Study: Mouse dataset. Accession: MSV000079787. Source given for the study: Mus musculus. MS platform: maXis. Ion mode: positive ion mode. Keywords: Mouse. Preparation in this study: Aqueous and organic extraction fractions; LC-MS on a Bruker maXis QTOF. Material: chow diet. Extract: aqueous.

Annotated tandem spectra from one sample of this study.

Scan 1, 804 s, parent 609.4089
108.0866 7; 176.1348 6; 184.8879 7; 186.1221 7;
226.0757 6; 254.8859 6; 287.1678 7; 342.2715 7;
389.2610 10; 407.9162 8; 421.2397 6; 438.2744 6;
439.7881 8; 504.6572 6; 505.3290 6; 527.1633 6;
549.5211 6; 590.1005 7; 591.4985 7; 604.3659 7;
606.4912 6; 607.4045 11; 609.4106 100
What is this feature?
Not annotated.

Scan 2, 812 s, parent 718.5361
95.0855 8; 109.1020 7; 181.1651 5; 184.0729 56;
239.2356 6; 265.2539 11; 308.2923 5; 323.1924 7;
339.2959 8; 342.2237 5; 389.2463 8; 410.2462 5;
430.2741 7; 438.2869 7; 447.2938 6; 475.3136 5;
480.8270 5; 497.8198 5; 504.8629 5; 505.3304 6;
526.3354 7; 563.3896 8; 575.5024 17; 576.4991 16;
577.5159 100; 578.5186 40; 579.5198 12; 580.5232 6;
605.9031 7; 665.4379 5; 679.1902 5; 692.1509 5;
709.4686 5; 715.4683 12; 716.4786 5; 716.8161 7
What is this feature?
Composition C39H77NO8P+; not identified further. Estimated probability 0.99.
Fragment ions: m/z 577.5159 C37H69O4+; m/z 576.4991 C36H66NO4+; m/z 575.5024 C37H67O4+; m/z 505.3304 C26H50O7P+; m/z 308.2923 C20H38NO+; m/z 239.2356 C16H31O+; m/z 184.0729 C5H15NO4P+; m/z 95.0855 C7H11+

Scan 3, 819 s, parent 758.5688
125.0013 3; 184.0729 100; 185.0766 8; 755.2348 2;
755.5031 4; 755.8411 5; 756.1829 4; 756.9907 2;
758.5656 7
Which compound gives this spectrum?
[M+H]+ of PC 34:2, C42H80NO8P (rule-based lipid annotation). Sum composition; the individual chains are not resolved.
Fragment ions: m/z 758.5656 C42H81NO8P+ precursor; m/z 184.0729 C5H15NO4P+

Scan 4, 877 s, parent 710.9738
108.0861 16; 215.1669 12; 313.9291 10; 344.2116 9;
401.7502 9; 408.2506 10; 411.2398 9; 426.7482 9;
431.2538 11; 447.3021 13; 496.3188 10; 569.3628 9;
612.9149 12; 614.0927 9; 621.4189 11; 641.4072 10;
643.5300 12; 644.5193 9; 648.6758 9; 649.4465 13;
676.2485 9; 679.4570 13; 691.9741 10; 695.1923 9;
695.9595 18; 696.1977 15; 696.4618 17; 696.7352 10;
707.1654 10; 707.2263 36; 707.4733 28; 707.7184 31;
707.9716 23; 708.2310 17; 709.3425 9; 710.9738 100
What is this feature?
Not annotated.

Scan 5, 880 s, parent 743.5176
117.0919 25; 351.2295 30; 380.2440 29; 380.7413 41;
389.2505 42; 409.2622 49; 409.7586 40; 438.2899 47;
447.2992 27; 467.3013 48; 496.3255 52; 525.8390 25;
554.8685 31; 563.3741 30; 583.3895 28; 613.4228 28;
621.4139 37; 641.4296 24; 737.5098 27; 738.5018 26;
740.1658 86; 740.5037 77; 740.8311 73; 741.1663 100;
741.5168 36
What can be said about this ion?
Not annotated.

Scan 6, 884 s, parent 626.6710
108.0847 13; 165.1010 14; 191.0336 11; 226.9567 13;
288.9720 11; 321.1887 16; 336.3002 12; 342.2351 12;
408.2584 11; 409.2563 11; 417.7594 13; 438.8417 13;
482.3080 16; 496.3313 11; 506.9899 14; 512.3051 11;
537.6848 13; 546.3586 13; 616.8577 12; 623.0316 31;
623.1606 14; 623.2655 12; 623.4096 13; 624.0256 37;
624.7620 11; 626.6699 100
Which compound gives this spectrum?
Unknown.

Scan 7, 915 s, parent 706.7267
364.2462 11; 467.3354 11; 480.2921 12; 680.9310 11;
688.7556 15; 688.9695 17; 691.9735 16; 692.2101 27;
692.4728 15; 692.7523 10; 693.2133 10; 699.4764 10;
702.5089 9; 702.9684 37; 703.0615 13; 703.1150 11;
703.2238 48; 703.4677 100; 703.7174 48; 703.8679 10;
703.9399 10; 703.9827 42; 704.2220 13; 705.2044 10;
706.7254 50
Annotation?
No confident match or formula.

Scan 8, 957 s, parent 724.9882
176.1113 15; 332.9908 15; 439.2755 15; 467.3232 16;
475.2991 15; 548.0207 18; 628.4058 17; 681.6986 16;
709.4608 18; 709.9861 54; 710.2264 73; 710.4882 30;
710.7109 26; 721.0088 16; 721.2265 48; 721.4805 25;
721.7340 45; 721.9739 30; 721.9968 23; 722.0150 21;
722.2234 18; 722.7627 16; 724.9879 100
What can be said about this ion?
Not annotated.

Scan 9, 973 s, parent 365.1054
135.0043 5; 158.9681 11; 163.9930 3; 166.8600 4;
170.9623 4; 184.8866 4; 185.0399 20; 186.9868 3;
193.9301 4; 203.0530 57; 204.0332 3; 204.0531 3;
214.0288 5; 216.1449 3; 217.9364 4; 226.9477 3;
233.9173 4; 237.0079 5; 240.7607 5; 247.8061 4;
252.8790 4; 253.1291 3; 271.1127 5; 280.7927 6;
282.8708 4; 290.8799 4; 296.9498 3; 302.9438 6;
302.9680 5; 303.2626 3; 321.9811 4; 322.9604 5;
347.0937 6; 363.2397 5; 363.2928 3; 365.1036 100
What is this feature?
Composition C12H22NaO11+; not identified further. Estimated probability 0.99.
Fragment ions: m/z 365.1036 C12H22NaO11+ precursor; m/z 347.0937 C12H20NaO10+; m/z 203.0530 C6H12NaO6+
